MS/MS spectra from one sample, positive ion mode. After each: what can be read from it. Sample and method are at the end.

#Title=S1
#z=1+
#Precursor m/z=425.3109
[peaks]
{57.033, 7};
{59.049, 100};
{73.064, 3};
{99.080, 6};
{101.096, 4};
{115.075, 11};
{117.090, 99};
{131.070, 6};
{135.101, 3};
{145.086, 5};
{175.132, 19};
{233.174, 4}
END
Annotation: Neutral formula C21H44O8 ([M+H]+); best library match PPG (7), SMILES O(CC(C)OCC(C)OCC(C)OCC(C)OCC(C)O)C(C)COC(C)CO. Belongs to Organooxygen compounds. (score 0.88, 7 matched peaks). tR 383 s.
Peaks:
233.174: C12H25O4+
175.132: C9H19O3+
117.090: C6H13O2+
115.075: C6H11O2+
99.080: C6H11O+
59.049: C3H7O+
57.033: C3H5O+

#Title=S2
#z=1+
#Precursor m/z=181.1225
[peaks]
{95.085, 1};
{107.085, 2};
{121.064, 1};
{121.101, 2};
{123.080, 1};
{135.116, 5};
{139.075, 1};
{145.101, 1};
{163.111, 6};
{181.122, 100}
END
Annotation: [M+H]+, C11H16O2, CC1(C)CCCC2(C)OC(=O)C=C12, Dihydroactinidiolide [level 2]. (Organoheterocyclic compounds > Benzofurans). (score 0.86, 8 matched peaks). tR 409 s.
Peaks:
181.122: precursor
163.111: C11H15O+
145.101: C11H13+
139.075: C8H11O2+
135.116: C10H15+
123.080: C8H11O+
121.101: C9H13+
107.085: C8H11+
95.085: C7H11+

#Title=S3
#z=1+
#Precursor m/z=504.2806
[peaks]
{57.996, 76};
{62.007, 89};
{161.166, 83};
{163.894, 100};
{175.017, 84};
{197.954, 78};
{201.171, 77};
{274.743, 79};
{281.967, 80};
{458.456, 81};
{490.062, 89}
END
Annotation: Unassigned. tR 415 s.

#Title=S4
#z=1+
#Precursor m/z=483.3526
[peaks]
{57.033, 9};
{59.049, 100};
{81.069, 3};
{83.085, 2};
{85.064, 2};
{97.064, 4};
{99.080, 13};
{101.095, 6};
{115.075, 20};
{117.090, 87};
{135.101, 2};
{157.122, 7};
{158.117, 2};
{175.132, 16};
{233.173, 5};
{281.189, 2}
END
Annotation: PPG (8), C24H50O9, [M+H]+, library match (level 2). SMILES CC(O)COC(C)COC(C)COC(C)COC(C)COC(C)COC(C)COC(C)CO. Belongs to Organooxygen compounds. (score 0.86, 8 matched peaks). tR 437 s.
Peaks:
175.132: C9H19O3+
117.090: C6H13O2+
115.075: C6H11O2+
101.095: C6H13O+
99.080: C6H11O+
59.049: C3H7O+
57.033: C3H5O+

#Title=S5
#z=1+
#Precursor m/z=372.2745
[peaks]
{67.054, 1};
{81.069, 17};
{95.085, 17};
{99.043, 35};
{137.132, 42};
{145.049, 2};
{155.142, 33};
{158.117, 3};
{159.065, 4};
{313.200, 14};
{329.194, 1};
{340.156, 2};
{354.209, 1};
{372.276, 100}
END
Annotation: Not annotated. tR 451 s.

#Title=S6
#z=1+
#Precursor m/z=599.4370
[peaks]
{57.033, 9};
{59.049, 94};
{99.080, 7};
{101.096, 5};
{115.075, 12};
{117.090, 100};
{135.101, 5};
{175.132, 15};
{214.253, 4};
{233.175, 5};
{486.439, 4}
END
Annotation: Putatively PPG (10) (C30H62O11, [M+H]+): CC(O)COC(C)COC(C)COC(C)COC(C)COC(C)COC(C)COC(C)COC(C)COC(C)CO. (Organic oxygen compounds / Organooxygen compounds). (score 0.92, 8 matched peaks). tR 495 s.
Peaks:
175.132: C9H19O3+
117.090: C6H13O2+
115.075: C6H11O2+
101.096: C6H13O+
99.080: C6H11O+
59.049: C3H7O+
57.033: C3H5O+

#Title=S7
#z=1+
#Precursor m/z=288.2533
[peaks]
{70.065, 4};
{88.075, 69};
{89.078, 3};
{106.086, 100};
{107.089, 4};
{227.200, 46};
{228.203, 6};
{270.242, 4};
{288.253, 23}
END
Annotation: [M+H]+ of Lauryl diethanolamide (C16H33NO3); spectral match. CCCCCCCCCCCC(=O)N(CCO)CCO Branching and double-bond position are not determined by this spectrum. Class: Lipids and lipid-like molecules > Fatty Acyls. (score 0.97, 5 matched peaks). tR 516 s.
Peaks:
288.253: precursor
270.242: C16H32NO2+
227.200: C14H27O2+
106.086: C4H12NO2+
88.075: C4H10NO+
70.065: C4H8N+

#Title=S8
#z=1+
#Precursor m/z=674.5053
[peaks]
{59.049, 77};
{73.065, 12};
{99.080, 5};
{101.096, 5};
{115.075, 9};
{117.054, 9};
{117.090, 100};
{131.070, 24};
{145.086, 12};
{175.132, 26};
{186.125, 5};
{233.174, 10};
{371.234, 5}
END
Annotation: [M+NH4]+ of C33H68O12: PPG (11), CC(O)COC(C)COC(C)COC(C)COC(C)COC(C)COC(C)COC(C)COC(C)COC(C)COC(C)CO. Class: Organooxygen compounds. Estimated probability 0.90. tR 521 s.
Ranked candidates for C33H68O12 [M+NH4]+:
PPG (11), CC(O)COC(C)COC(C)COC(C)COC(C)COC(C)COC(C)COC(C)COC(C)COC(C)COC(C)CO 0.90
something else 0.10
Peaks:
233.174: C12H25O4+
175.132: C9H19O3+
145.086: C7H13O3+
131.070: C6H11O3+
117.090: C6H13O2+
117.054: C5H9O3+
115.075: C6H11O2+
101.096: C6H13O+
99.080: C6H11O+
73.065: C4H9O+
59.049: C3H7O+

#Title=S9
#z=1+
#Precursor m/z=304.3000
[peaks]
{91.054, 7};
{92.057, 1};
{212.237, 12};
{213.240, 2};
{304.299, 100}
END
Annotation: [M]+ of C21H38N: Benzododecinium, CCCCCCCCCCCC[N+](C)(C)Cc1ccccc1, or an isomer much like it. Class: Benzene and substituted derivatives. Estimated probability 0.97. tR 536 s.
Ranked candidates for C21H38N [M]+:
Benzododecinium, CCCCCCCCCCCC[N+](C)(C)Cc1ccccc1 0.97
something else 0.03
Peaks:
304.299: precursor
212.237: C14H30N+
91.054: C7H7+

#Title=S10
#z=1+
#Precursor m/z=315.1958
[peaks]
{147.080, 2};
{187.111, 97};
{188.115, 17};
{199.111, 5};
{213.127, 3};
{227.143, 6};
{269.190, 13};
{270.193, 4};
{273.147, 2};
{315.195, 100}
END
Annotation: Putatively 1,4a-dimethyl-9-oxo-7-propan-2-yl-3,4,10,10a-tetrahydro-2H-phenanthrene-1-carboxylic acid (C20H26O3, [M+H]+): CC(C)c1ccc2c(c1)C(=O)CC1C(C)(C(=O)O)CCCC21C. Belongs to Lipids and lipid-like molecules > Prenol lipids. tR 548 s.
Peaks:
315.195: precursor
273.147: C17H21O3+
269.190: C19H25O+
227.143: C16H19O+
213.127: C15H17O+
199.111: C14H15O+
187.111: C13H15O+
147.080: C10H11O+

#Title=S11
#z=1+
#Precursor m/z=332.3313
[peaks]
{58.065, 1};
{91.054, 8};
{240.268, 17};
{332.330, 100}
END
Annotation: [M]+ of C23H42N: Benzyl-dimethyl-tetradecylammonium, CCCCCCCCCCCCCC[N+](C)(C)Cc1ccccc1, or an isomer much like it. Class: Benzene and substituted derivatives. Estimated probability 0.97. tR 559 s.
Ranked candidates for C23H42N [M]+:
Benzyl-dimethyl-tetradecylammonium, CCCCCCCCCCCCCC[N+](C)(C)Cc1ccccc1 0.97
something else 0.03
Peaks:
332.330: precursor
240.268: C16H34N+
91.054: C7H7+

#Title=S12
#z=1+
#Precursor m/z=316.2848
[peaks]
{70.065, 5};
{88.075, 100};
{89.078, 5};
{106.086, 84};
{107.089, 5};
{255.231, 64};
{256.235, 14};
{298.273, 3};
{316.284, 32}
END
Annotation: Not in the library, but it fragments like Lauryl diethanolamide (CCCCCCCCCCCC(=O)N(CCO)CCO) offset by +28.0313 = +C2H4. (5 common, 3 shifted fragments) So [M+H]+ of C18H37NO3. Most simply C2H4 more (chain two carbons longer, or two methyls), position undetermined. Treat the relationship as a lead only. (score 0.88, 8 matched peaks). tR 566 s.
Peaks:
316.284: precursor
298.273: C18H36NO2+
255.231: C16H31O2+
106.086: C4H12NO2+
88.075: C4H10NO+
70.065: C4H8N+

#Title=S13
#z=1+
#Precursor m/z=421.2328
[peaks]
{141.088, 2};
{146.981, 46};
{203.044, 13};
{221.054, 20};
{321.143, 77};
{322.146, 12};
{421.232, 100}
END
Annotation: Ion C18H39NaO7P+, likely [M+Na]+ of C18H39O7P; structure open. Class: Organic phosphoric acids and derivatives. Estimated probability 1.00. tR 574 s.
Ranked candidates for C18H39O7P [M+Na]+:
Tri(butoxyethyl)phosphate, CCCCOCCOP(=O)(OCCOCCCC)OCCOCCCC 0.17
something else 0.83
Peaks:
421.232: precursor
321.143: C12H27NaO6P+
221.054: C6H15NaO5P+
203.044: C6H13NaO4P+
146.981: C2H5NaO4P+

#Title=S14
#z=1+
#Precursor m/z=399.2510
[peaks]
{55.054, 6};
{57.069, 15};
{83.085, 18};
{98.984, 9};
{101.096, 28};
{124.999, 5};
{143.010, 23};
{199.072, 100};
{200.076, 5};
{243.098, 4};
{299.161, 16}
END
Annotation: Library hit: Tri(butoxyethyl)phosphate; C18H39O7P; [M+H]+; C(CC)COCCOP(=O)(OCCOCCCC)OCCOCCCC. (Organic acids and derivatives > Organic phosphoric acids and derivatives). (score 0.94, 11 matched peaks). tR 575 s.
Peaks:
299.161: C12H28O6P+
243.098: C8H20O6P+
199.072: C6H16O5P+
143.010: C2H8O5P+
124.999: C2H6O4P+
101.096: C6H13O+
98.984: H4O4P+
83.085: C6H11+
57.069: C4H9+

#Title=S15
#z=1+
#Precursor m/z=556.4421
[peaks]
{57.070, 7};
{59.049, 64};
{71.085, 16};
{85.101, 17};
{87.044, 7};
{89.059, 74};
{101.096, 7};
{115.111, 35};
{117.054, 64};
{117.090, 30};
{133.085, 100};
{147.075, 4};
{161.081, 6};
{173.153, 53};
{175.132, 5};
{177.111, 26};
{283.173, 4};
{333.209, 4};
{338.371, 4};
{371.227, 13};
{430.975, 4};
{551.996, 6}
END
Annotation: Ion C28H62NO9+, likely [M+NH4]+ of C28H58O9; structure open. Class: Organooxygen compounds. Estimated probability 0.92. tR 587 s.
Ranked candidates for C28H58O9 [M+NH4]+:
CCCCOCC(C)OCC(C)OCC(C)OCC(C)OCC(C)OCC(C)OCC(C)OCC(C)O 0.49
CCCCOC(C)COC(C)COC(C)COC(C)COC(C)COC(C)COC(C)COC(C)CO 0.08
something else 0.43
Peaks:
371.227: C16H35O9+
177.111: C8H17O4+
175.132: C9H19O3+
173.153: C10H21O2+
161.081: C7H13O4+
133.085: C6H13O3+
117.090: C6H13O2+
117.054: C5H9O3+
115.111: C7H15O+
101.096: C6H13O+
89.059: C4H9O2+
87.044: C4H7O2+
85.101: C6H13+
71.085: C5H11+
59.049: C3H7O+
57.070: C4H9+

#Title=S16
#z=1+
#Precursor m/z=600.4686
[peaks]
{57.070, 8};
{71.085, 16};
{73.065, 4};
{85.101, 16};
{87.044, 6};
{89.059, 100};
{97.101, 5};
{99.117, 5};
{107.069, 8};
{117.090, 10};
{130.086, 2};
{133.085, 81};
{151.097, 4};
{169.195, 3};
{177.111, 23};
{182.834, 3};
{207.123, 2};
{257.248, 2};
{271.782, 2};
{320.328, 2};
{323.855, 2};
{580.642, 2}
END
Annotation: [M+NH4]+ of C30H62O10. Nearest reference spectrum Polidocanol, CCCCCCCCCCCCOCCOCCOCCOCCOCCOCCOCCOCCOCCO; the fit is partial, so an isomer is as likely. Chain isomers are possible. (Organooxygen compounds). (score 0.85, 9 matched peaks). tR 605 s.
Peaks:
177.111: C8H17O4+
133.085: C6H13O3+
117.090: C6H13O2+
89.059: C4H9O2+
85.101: C6H13+
73.065: C4H9O+
71.085: C5H11+
57.070: C4H9+

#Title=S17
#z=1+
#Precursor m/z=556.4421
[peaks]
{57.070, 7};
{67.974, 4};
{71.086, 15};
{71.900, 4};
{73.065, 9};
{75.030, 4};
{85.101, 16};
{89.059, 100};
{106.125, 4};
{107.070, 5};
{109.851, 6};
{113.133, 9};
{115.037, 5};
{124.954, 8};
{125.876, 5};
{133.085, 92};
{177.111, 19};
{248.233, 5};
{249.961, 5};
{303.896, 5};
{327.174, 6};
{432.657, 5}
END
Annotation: Ion C28H62NO9+, likely [M+NH4]+ of C28H58O9; structure open. Class: Organooxygen compounds. Estimated probability 0.95. tR 607 s.
Ranked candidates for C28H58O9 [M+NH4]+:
Octaethylene glycol monododecyl ether, CCCCCCCCCCCCOCCOCCOCCOCCOCCOCCOCCOCCO 0.50
something else 0.50
Peaks:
177.111: C8H17O4+
133.085: C6H13O3+
113.133: C8H17+
107.070: C4H11O3+
89.059: C4H9O2+
85.101: C6H13+
73.065: C4H9O+
71.086: C5H11+
57.070: C4H9+

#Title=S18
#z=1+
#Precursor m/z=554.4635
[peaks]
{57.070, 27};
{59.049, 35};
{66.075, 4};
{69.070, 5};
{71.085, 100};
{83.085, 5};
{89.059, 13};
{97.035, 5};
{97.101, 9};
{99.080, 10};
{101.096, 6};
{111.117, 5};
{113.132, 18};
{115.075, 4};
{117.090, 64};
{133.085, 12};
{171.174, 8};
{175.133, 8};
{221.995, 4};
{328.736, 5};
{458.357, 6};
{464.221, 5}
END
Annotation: Ion C29H64NO8+, likely [M+NH4]+ of C29H60O8; structure open. Class: Organooxygen compounds. Estimated probability 0.97. tR 646 s.
Ranked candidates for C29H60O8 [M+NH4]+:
CCCCCCCCOCC(C)OCC(C)OCC(C)OCC(C)OCC(C)OCC(C)OCC(C)O (in silico) 0.14
CCCCC(CC)COCC(C)OCC(C)OCC(C)OCC(C)OCC(C)OCC(C)OCC(C)O (in silico) 0.06
something else 0.80
Peaks:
175.133: C9H19O3+
171.174: C11H23O+
117.090: C6H13O2+
115.075: C6H11O2+
113.132: C8H17+
111.117: C8H15+
101.096: C6H13O+
99.080: C6H11O+
97.101: C7H13+
83.085: C6H11+
71.085: C5H11+
69.070: C5H9+
59.049: C3H7O+
57.070: C4H9+

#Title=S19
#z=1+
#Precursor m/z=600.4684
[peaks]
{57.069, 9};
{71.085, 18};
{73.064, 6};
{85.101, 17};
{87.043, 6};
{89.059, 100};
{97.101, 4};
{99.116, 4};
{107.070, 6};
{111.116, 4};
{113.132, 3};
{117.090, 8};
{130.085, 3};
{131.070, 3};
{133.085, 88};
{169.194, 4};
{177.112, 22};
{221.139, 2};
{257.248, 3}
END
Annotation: Neutral formula C30H62O10 ([M+NH4]+); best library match Polidocanol, SMILES CCCCCCCCCCCCOCCOCCOCCOCCOCCOCCOCCOCCOCCO. Chain isomers are possible. Compound class: Organic oxygen compounds > Organooxygen compounds. tR 657 s.
Peaks:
177.112: C8H17O4+
169.194: C12H25+
133.085: C6H13O3+
131.070: C6H11O3+
117.090: C6H13O2+
113.132: C8H17+
111.116: C8H15+
107.070: C4H11O3+
99.116: C7H15+
97.101: C7H13+
89.059: C4H9O2+
87.043: C4H7O2+
85.101: C6H13+
73.064: C4H9O+
71.085: C5H11+
57.069: C4H9+

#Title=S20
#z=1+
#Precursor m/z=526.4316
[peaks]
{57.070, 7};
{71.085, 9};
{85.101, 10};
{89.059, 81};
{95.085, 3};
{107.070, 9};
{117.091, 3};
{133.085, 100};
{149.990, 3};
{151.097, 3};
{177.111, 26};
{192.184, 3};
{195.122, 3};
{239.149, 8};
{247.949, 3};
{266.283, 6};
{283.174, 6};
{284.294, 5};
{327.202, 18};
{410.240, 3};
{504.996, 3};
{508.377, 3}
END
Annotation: Ion C27H60NO8+, likely [M+NH4]+ of C27H56O8; structure open. Class: Organooxygen compounds. Estimated probability 0.96. tR 684 s.
Ranked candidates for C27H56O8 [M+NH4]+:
CCCCCCCCCCCCCOCCOCCOCCOCCOCCOCCOCCO 0.19
CCCCCCCCCCCC(C)OCCOCCOCCOCCOCCOCCOCCO (in silico) 0.10
something else 0.71
Peaks:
283.174: C12H27O7+
266.283: C18H36N+
107.070: C4H11O3+
85.101: C6H13+
71.085: C5H11+
57.070: C4H9+

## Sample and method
Source given for the study: environmental samples
Instrument: LTQ Orbitrap Elite
Setting: river water (Tijuana River)
Latitude and longitude as deposited: 32.55 N, 117.08 W
Extract: PPL solid-phase extraction
Site: Tijuana River
Method: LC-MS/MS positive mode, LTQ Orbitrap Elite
Material: seawater or river water
Title: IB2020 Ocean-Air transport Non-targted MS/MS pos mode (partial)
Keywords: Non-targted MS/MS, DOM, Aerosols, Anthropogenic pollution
